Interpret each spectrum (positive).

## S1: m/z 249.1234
strong (>30%): 190.0862 [C11H12NO2+] 202.0777 204.1018 [C12H14NO2+] 232.0965 [C13H14NO3+]
medium (5-30%): 161.0961 [C11H13O+] 203.0851 208.1017 249.1238 [C13H17N2O3+ precursor]
weak (<5%): 133.1012 [C10H13+] 149.0963 [C10H13O+]
Assignment: Likely formula C13H16N2O3 ([M+H]+, ion C13H17N2O3+). (p = 0.90). Observed at 4.6 min.
Ranked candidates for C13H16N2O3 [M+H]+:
30% 2-(5-methoxy-1,3-dimethyl-2-oxoindol-3-yl)acetamide, COc1ccc2c(c1)C(C)(CC(N)=O)C(=O)N2C
70% other

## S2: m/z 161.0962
strong (>30%): 133.1012 [C10H13+] 161.0961 [C11H13O+ precursor]
medium (5-30%): 105.0699 [C8H9+]
weak (<5%): 69.0335 91.0542 [C7H7+] 119.0855 [C9H11+] 131.0856 133.0649 143.0856 146.0725
Assignment: The ion is C11H13O+. Possibly formed in the source. (p = 1.00). Observed at 4.6 min.

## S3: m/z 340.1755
strong (>30%): 294.1700 [C16H24NO4+] 340.1755 [C17H26NO6+ precursor]
medium (5-30%): 95.0855 [C7H11+] 175.1119 [C12H15O+] 202.0777 203.1066 [C13H15O2+] 207.1379 [C13H19O2+] 234.1486 [C14H20NO2+] 262.1433 [C15H20NO3+] 280.1543 [C15H22NO4+]
Assignment: Likely formula C17H25NO6 ([M+H]+, ion C17H26NO6+). (p = 0.97). Observed at 4.8 min.

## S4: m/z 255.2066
strong (>30%): 115.1229 [C6H15N2+] 255.2066 [C14H27N2O2+ precursor]
medium (5-30%): 123.0804 [C8H11O+] 141.0910 [C8H13O2+] 202.0777
weak (<5%): 95.0855 [C7H11+]
Assignment: The ion is C14H27N2O2+. (p = 0.99). Observed at 4.8 min.

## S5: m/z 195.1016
strong (>30%): 177.0910 [C11H13O2+] 195.1017 [C11H15O3+ precursor]
medium (5-30%): 121.1012 [C9H13+] 135.0804 [C9H11O+] 149.0961 [C10H13O+] 151.1118 [C10H15O+]
weak (<5%): 89.0596 107.0856 [C8H11+] 109.0647 [C7H9O+] 153.0912 [C9H13O2+]
Assignment: Likely formula C11H14O3 ([M+H]+, ion C11H15O3+). (p = 0.92). Observed at 4.8 min.
Ranked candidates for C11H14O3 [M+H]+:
27% Dehydrololiolide, (R)-, CC1(C)CC(=O)CC2(C)OC(=O)C=C12
73% other

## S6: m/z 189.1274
strong (>30%): 189.1275 [C13H17O+ precursor]
medium (5-30%): 45.0499 69.0337 [C4H5O+] 119.0858 [C9H11+] 147.1169 [C11H15+] 153.9590 161.0962 [C11H13O+] 171.1167 [C13H15+]
weak (<5%): 77.9843
Assignment: The ion is C13H17O+. (p = 0.95). Observed at 4.8 min.

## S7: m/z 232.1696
strong (>30%): 232.1696 [C15H22NO+ precursor]
medium (5-30%): 186.1277 [C13H16N+] 202.0777 214.1590 [C15H20N+]
weak (<5%): 136.0757 [C8H10NO+] 158.0963 [C11H12N+] 162.0915 [C10H12NO+] 163.0989 172.1120 [C12H14N+] 174.1278 [C12H16N+]
Assignment: Likely formula C15H21NO ([M+H]+, ion C15H22NO+). (p = 0.90). Observed at 4.9 min.

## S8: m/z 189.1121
strong (>30%): 97.1011 [C7H13+] 125.0961 [C8H13O+] 189.1120 [C9H17O4+ precursor]
medium (5-30%): 55.0542 [C4H7+] 83.0853 [C6H11+] 107.0856 [C8H11+] 135.0809 [C9H11O+] 147.1165 161.0965 171.1018 [C9H15O3+]
Assignment: The ion is C9H17O4+. Likely class: Fatty Acyls. (p = 1.00). Observed at 4.9 min.

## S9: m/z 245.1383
strong (>30%): 121.1012 [C9H13+] 202.0777 245.1384 [C12H21O5+ precursor]
medium (5-30%): 135.1169 [C10H15+] 139.1118 [C9H15O+] 145.1012 [C11H13+] 163.1118 [C11H15O+] 181.1225 [C11H17O2+] 185.1172 [C10H17O3+] 227.1278 [C12H19O4+]
Assignment: Likely formula C12H20O5 ([M+H]+, ion C12H21O5+). (p = 0.92). Observed at 5.0 min.
Ranked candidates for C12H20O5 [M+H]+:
9% Pandangolide 1a, CC1CCCCCC(O)C(=O)C(O)CC(=O)O1
5% 6-[5-(carboxymethyl)oxolan-2-yl]hexanoic acid, O=C(O)CCCCCC1CCC(CC(=O)O)O1
3% O=C(O)CCCCCCCC1OC(=O)CC1O
83% other

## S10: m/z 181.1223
strong (>30%): 121.1012 [C9H13+] 123.0805 [C8H11O+] 135.1168 [C10H15+] 163.1118 [C11H15O+] 181.1224 [C11H17O2+ precursor]
medium (5-30%): 93.0700 [C7H9+] 111.9683 135.0806 [C9H11O+] 139.0755 [C8H11O2+] 163.0757
Assignment: The ion is C11H17O2+. (p = 0.98). Observed at 5.1 min.

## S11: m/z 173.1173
strong (>30%): 109.1012 [C8H13+] 127.1118 [C8H15O+] 149.9405 150.0143
medium (5-30%): 114.9716 122.0194 131.9299 132.0037
weak (<5%): 91.9556 173.1178 [C9H17O3+ precursor]
Assignment: Likely formula C9H16O3 ([M+H]+, ion C9H17O3+). (p = 0.92). Observed at 5.1 min.

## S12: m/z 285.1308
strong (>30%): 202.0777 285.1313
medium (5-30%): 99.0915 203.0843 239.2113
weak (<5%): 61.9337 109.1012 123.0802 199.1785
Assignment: Unknown. Observed at 5.2 min.

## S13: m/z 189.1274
strong (>30%): 147.1168 [C11H15+] 189.1276 [C13H17O+ precursor]
medium (5-30%): 83.0857 [C6H11+] 97.1014 [C7H13+] 119.0854 [C9H11+] 129.1467 145.1015 [C11H13+] 147.0809 [C10H11O+] 153.9587 171.1166 [C13H15+]
Assignment: The ion is C13H17O+. (p = 0.93). Observed at 5.2 min.
Ranked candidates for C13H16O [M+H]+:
12% 4,4-dimethyl-2-(3-methylbut-3-en-1-ynyl)cyclohex-2-en-1-one, C=C(C)C#CC1=CC(C)(C)CCC1=O
10% 8-methyl-9-methylidenetricyclo[3.3.3.01,5]undec-7-en-2-one, C=C1CCC23CC=C(C)C12C(=O)CC3
5% 7,7-dimethyltricyclo[6.2.1.02,6]undeca-3,5-dien-9-one, CC1(C)C2=CC=CC2C2CC(=O)C1C2
4% 3-ethyl-8a-methyl-2,3-dihydroazulen-1-one, CCC1CC(=O)C2(C)C=CC=CC=C12
3% 4-(5,5-dimethylcyclohepta-1,3,6-trien-1-yl)but-3-en-2-one, CC(=O)C=CC1=CC=CC(C)(C)C=C1
66% other

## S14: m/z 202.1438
strong (>30%): 170.1176 [C9H16NO2+]
medium (5-30%): 83.0855 [C6H11+] 97.1012 [C7H13+] 107.0855 [C8H11+] 125.0961 [C8H13O+] 135.0805 [C9H11O+] 142.1227 [C8H16NO+] 153.0910 [C9H13O2+] 202.1437 [C10H20NO3+ precursor]
weak (<5%): 124.1121
Assignment: The ion is C10H20NO3+. (p = 1.00). Observed at 5.2 min.

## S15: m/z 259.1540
strong (>30%): 97.1011 [C7H13+] 125.0961 [C8H13O+] 189.1122 203.1278 [C10H19O4+] 259.1540 [C13H23O5+ precursor]
medium (5-30%): 83.0855 [C6H11+] 107.0855 [C8H11+] 135.0805 [C9H11O+] 153.0910 [C9H13O2+] 171.1015
Assignment: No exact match. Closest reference: Diethyl 2-methyl-3-oxosuccinate, CCOC(=O)C(=O)C(C)C(=O)OCC ([M+H]+ 203.0914), shifted by +56.0626 (+C4H8). So [M+H]+ of C13H22O5. The link is tentative. Observed at 5.2 min.

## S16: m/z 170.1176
strong (>30%): 83.0855 [C6H11+] 97.1011 [C7H13+] 107.0855 [C8H11+] 125.0961 [C8H13O+] 142.1227 [C8H16NO+] 170.1175 [C9H16NO2+ precursor]
medium (5-30%): 79.0542 [C6H7+] 124.1121 [C8H14N+] 135.0805 [C9H11O+] 153.0911 [C9H13O2+]
Assignment: The ion is C9H16NO2+. Possibly formed in the source. (p = 1.00) Co-elutes with S14, which gives this ion as a fragment: possibly formed in the source. Observed at 5.2 min.

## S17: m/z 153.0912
strong (>30%): 93.0698 [C7H9+] 111.0803 [C7H11O+] 111.9683 153.0910 [C9H13O2+ precursor]
medium (5-30%): 95.0493 [C6H7O+] 107.0857 [C8H11+] 125.0961 [C8H13O+] 129.9789 130.0171 135.0807 [C9H11O+]
Assignment: The ion is C9H13O2+. Possibly formed in the source. (p = 0.94) Possibly an in-source product of S15. Observed at 5.2 min.

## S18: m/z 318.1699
strong (>30%): 196.1332 [C11H18NO2+ (piece *C1CC2CCC(C1C(=O)OCC)N2C)] 318.1700 [C18H24NO4+ precursor]
medium (5-30%): 82.0651 [C5H8N+] 202.0777
weak (<5%): 105.0336 [C7H5O+ benzoyl] 108.0809 [C7H10N+] 150.0914 [C9H12NO+] 203.0818
Assignment: cocaethylene, C18H23NO4, [M+H]+, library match (level 2). SMILES C1CC2CC(OC(=O)c3ccccc3)C(C(=O)OCC)C1N2C Stereochemistry is not determined. Observed at 5.3 min.

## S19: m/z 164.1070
strong (>30%): 121.1012 [C9H13+] 164.1070 [C10H14NO+ precursor]
medium (5-30%): 147.0803 [C10H11O+]
Assignment: The ion is C10H14NO+. Likely class: Benzene and substituted derivatives. (p = 1.00). Observed at 5.3 min.

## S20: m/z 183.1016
strong (>30%): 113.9636 123.0804 [C8H11O+] 151.0754 [C9H11O2+] 159.9692 165.0910 [C10H13O2+]
medium (5-30%): 95.0855 [C7H11+] 105.0699 [C8H9+] 131.9742 141.9587 183.1016 [C10H15O3+ precursor]
Assignment: The ion is C10H15O3+. (p = 0.98). Observed at 5.3 min.

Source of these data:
Listed for the study as a whole: Synechococcus, environmental samples
Acquired on: Orbitrap Exploris 480
Preparation in this study: Seawater DOM extracted by PPL SPE, mixed with Synechococcus methanol extract, redissolved in 50% methanol. Hypersil Gold C18 column, water/acetonitrile with 0.1% formic acid gradient, Orbitrap Exploris 480, HESI positive mode, MS2 DDA.
Method: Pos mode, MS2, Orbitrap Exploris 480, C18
Material: algal extract only
Project: DOM Interlab Ring Trial LCMS - Lab 26
